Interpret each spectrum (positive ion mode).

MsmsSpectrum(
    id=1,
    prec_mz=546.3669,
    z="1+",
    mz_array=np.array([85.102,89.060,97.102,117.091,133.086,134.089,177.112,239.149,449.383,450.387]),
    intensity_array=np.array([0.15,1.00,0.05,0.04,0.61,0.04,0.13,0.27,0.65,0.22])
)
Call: Likely formula C25H52O9S ([M+NH4]+, ion C25H56NO9S+). Class: Organic sulfuric acids and derivatives. (p = 0.93). tR 375 s.
Possible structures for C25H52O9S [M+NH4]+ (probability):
CCCCCCCCCCCCCCCOCCOCCOCCOCCOCCOS(=O)(=O)O: 47%
not listed: 53%
Peaks:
m/z 449.383 C25H53O6+ (loss of H3NO3S)
m/z 239.149 C10H23O6+
m/z 177.112 C8H17O4+
m/z 133.086 C6H13O3+
m/z 117.091 C6H13O2+
m/z 97.102 C7H13+
m/z 89.060 C4H9O2+
m/z 85.102 C6H13+

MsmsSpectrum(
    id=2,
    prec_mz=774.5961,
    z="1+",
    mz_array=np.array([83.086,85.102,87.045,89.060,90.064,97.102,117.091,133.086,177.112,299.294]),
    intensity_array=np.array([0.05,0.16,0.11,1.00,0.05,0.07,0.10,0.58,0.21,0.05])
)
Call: Likely formula C39H80O13 ([M+NH4]+, ion C39H84NO13+). Class: Organooxygen compounds. (p = 0.98). tR 351 s.
Possible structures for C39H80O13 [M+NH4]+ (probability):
CCCCCCCCCCCCCCCOCCOCCOCCOCCOCCOCCOCCOCCOCCOCCOCCOCCO: 49%
not listed: 51%
Peaks:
m/z 177.112 C8H17O4+
m/z 133.086 C6H13O3+
m/z 117.091 C6H13O2+
m/z 97.102 C7H13+
m/z 89.060 C4H9O2+
m/z 87.045 C4H7O2+
m/z 85.102 C6H13+
m/z 83.086 C6H11+

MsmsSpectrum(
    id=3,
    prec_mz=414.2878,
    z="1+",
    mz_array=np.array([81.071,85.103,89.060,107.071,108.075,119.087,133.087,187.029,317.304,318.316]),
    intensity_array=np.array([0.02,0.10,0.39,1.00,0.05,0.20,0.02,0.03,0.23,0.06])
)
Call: Likely formula C19H40O6S ([M+NH4]+, ion C19H44NO6S+). This ion alone may not settle the call. (p = 0.91). tR 369 s.
Peaks:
m/z 317.304 C19H41O3+ (loss of H3NO3S)
m/z 107.071 C4H11O3+
m/z 89.060 C4H9O2+

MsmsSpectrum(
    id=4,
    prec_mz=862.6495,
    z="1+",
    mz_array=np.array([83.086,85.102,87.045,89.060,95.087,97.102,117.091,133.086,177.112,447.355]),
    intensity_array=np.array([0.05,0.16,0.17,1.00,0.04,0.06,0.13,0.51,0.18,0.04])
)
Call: Likely formula C43H88O15 ([M+NH4]+, ion C43H92NO15+). Class: Organooxygen compounds. (p = 0.95). tR 350 s.
Possible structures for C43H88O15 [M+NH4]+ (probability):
CCCCCCCCCCCCCCCOCCOCCOCCOCCOCCOCCOCCOCCOCCOCCOCCOCCOCCOCCO: 30%
not listed: 70%
Peaks:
m/z 177.112 C8H17O4+
m/z 133.086 C6H13O3+
m/z 117.091 C6H13O2+
m/z 97.102 C7H13+
m/z 89.060 C4H9O2+
m/z 87.045 C4H7O2+
m/z 85.102 C6H13+
m/z 83.086 C6H11+

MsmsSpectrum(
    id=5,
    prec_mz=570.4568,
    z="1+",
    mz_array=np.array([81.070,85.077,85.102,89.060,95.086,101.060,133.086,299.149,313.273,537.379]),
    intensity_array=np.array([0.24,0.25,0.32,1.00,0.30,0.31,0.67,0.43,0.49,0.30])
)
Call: Likely formula C29H60O9 ([M+NH4]+, ion C29H64NO9+). (p = 0.93). tR 350 s.
Possible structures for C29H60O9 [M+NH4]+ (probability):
CCCCCCCCCCCCCOCCOCCOCCOCCOCCOCCOCCOCCO: 20%
CC(C)CCCCCCCCCCOCCOCCOCCOCCOCCOCCOCCOCCO: 3%
not listed: 77%
Peaks:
m/z 313.273 C19H37O3+
m/z 133.086 C6H13O3+
m/z 101.060 C5H9O2+
m/z 95.086 C7H11+
m/z 89.060 C4H9O2+
m/z 85.102 C6H13+
m/z 81.070 C6H9+

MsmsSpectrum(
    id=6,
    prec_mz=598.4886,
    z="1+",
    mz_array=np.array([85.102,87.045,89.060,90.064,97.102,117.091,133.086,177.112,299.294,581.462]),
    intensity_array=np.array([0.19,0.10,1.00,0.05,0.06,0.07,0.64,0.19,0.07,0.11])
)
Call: The ion is C31H68NO9+. (p = 1.00). tR 378 s.
Peaks:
m/z 581.462 C31H65O9+ (loss of NH3)
m/z 299.294 C19H39O2+
m/z 117.091 C6H13O2+
m/z 97.102 C7H13+
m/z 87.045 C4H7O2+
m/z 85.102 C6H13+

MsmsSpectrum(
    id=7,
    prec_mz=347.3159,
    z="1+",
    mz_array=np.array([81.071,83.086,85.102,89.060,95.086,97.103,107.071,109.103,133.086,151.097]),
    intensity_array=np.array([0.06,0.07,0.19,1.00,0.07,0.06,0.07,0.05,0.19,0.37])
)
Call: The ion is C20H43O4+. (p = 1.00). tR 349 s.
Peaks:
m/z 151.097 C6H15O4+
m/z 107.071 C4H11O3+
m/z 95.086 C7H11+
m/z 85.102 C6H13+
m/z 83.086 C6H11+

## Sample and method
Study organism: Bike
Instrument: Q Exactive
Study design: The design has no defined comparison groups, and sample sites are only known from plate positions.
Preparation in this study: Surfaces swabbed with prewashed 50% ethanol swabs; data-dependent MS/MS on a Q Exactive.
Run details: setting: bike and helmet surfaces; extract: 50% ethanol swab; material: swab of bike, helmet or lock surface
Project: Wide MS Course Human Habitat Group 1
Accession: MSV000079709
